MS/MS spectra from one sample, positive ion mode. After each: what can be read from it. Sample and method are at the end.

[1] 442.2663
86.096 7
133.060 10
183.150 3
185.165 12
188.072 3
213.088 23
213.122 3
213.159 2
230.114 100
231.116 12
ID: Likely formula C20H35N5O6 ([M+H]+, ion C20H36N5O6+). Estimated probability 0.99. RT = 1.9 min.
Peak assignments: 86.096 C5H12N+; 133.060 C4H9N2O3+; 185.165 C10H21N2O+; 213.088 C9H13N2O4+; 230.114 C9H16N3O4+
Possible structures for C20H35N5O6 [M+H]+ (probability): 0.10 CCC(C)C(N)C(=O)NC(C(=O)N1CCCC1C(=O)NC(CC(N)=O)C(=O)O)C(C)C (in silico); 0.07 CC(C)CC(N)C(=O)NC(C(=O)N1CCCC1C(=O)NC(CC(N)=O)C(=O)O)C(C)C (in silico); 0.83 not listed

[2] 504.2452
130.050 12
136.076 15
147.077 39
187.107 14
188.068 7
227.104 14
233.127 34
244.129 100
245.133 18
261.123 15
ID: Likely formula C24H33N5O7 ([M+H]+, ion C24H34N5O7+). Estimated probability 0.95. RT = 2.0 min.
Peak assignments: 130.050 C5H8NO3+; 136.076 C8H10NO+; 147.077 C5H11N2O3+; 227.104 C10H15N2O4+; 244.129 C10H18N3O4+; 261.123 C14H17N2O3+
Possible structures for C24H33N5O7 [M+H]+ (probability): 0.23 NC(=O)CCC(NC(=O)C1CCCN1C(=O)C(Cc1ccc(O)cc1)NC(=O)C1CCCN1)C(=O)O (in silico); 0.77 not listed

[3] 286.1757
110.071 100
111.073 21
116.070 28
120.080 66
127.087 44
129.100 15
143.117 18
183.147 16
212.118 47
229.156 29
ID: Likely formula C13H23N3O4 ([M+H]+, ion C13H24N3O4+). Estimated probability 0.95. RT = 2.0 min.
Peak assignments: 110.071 C5H8N3+; 116.070 C5H10NO2+; 120.080 C8H10N+; 127.087 C6H11N2O+; 143.117 C7H15N2O+; 183.147 C10H19N2O+; 229.156 C11H21N2O3+
Possible structures for C13H23N3O4 [M+H]+ (probability): 0.08 Gly-Pro-Ile, CCC(C)C(NC(=O)C1CCCN1C(=O)CN)C(=O)O; 0.04 Gly-Pro-Leu, CC(C)CC(NC(=O)C1CCCN1C(=O)CN)C(=O)O; 0.88 not listed

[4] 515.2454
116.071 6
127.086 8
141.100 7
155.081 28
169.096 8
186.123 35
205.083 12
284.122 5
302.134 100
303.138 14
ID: Likely formula C21H34N6O9 ([M+H]+, ion C21H35N6O9+). Estimated probability 0.96. RT = 2.0 min.
Peak assignments: 116.071 C5H10NO2+; 127.086 C6H11N2O+; 155.081 C7H11N2O2+; 186.123 C8H16N3O2+
Possible structures for C21H34N6O9 [M+H]+ (probability): 0.21 CC(C)C(NC(=O)C(N)CC(N)=O)C(=O)N1CCCC1C(=O)NCC(=O)NC(CCC(=O)O)C(=O)O (in silico); 0.79 not listed

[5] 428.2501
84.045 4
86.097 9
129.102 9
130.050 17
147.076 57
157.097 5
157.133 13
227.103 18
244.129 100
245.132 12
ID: Likely formula C19H33N5O6 ([M+H]+, ion C19H34N5O6+). Estimated probability 0.96. RT = 2.1 min.
Peak assignments: 84.045 C4H6NO+; 86.097 C5H12N+; 129.102 C6H13N2O+; 130.050 C5H8NO3+; 147.076 C5H11N2O3+; 157.097 C7H13N2O2+; 157.133 C8H17N2O+; 227.103 C10H15N2O4+; 244.129 C10H18N3O4+
Possible structures for C19H33N5O6 [M+H]+ (probability): 0.13 CCC(C)C(NC(=O)C(C)N)C(=O)N1CCCC1C(=O)NC(CCC(N)=O)C(=O)O (in silico); 0.08 CC(C)CC(NC(=O)C(C)N)C(=O)N1CCCC1C(=O)NC(CCC(N)=O)C(=O)O (in silico); 0.79 not listed

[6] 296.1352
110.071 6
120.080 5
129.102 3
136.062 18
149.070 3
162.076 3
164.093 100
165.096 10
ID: Likely formula C12H17N5O4 ([M+H]+, ion C12H18N5O4+). Estimated probability 0.91. RT = 2.2 min.
Peak assignments: 110.071 C5H8N3+; 120.080 C8H10N+; 164.093 C7H10N5+
Possible structures for C12H17N5O4 [M+H]+ (probability): 0.37 n6-ethyladenosine, CCNc1ncnc2c1ncn2C1OC(CO)C(O)C1O; 0.63 not listed

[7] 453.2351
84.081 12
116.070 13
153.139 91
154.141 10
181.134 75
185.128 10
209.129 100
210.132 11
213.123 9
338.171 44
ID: Likely formula C21H32N4O7 ([M+H]+, ion C21H33N4O7+). Estimated probability 0.91. RT = 2.6 min.
Peak assignments: 84.081 C5H10N+; 116.070 C5H10NO2+; 153.139 C9H17N2+; 181.134 C10H17N2O+; 185.128 C9H17N2O2+; 209.129 C11H17N2O2+; 213.123 C10H17N2O3+; 338.171 C16H24N3O5+

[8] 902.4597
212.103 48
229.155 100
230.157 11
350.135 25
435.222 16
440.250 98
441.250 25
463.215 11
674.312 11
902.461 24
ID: Likely formula C42H63N9O13 ([M+H]+, ion C42H64N9O13+). Estimated probability 0.91. RT = 3.7 min.
Possible structures for C42H63N9O13 [M+H]+ (probability): 0.14 CCC(C)C(NC(=O)C1CCCN1C(=O)C(CC(N)=O)NC(=O)C1CCCN1C(=O)C(NC(=O)C(CC(=O)O)NC(=O)C(CO)NC(=O)C(N)Cc1ccccc1)C(C)CC)C(=O)O; 0.86 not listed

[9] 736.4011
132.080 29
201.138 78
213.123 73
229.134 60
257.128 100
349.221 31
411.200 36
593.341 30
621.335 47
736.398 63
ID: Likely formula C38H53N7O8 ([M+H]+, ion C38H54N7O8+). Estimated probability 0.94. RT = 3.9 min.
Peak assignments: 132.080 C9H10N+; 201.138 C13H17N2+; 213.123 C10H17N2O3+; 229.134 C14H17N2O+; 257.128 C15H17N2O2+; 736.398 C38H54N7O8+ (precursor)

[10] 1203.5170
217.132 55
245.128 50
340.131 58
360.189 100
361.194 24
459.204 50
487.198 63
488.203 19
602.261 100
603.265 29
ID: The ion is C58H79N10O14S2+. Class: Polypeptides. Estimated probability 0.95. RT = 4.0 min.
Peak assignments: 217.132 C13H17N2O+

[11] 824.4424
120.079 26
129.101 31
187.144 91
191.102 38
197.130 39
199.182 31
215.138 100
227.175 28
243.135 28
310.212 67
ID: Unknown. RT = 5.5 min

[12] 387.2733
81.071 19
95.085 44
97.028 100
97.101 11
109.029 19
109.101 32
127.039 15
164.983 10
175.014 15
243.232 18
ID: The ion is C21H39O6+. Estimated probability 0.93. RT = 5.9 min.
Peak assignments: 81.071 C6H9+; 95.085 C7H11+; 97.028 C5H5O2+; 97.101 C7H13+; 109.029 C6H5O2+; 109.101 C8H13+; 127.039 C6H7O3+; 243.232 C15H31O2+

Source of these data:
Source given for the study: environmental samples
Mass spectrometer: maXis
Preparation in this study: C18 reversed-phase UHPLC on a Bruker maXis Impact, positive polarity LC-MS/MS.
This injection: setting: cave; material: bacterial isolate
Project: Cave Bacteria Metabolic Profiling
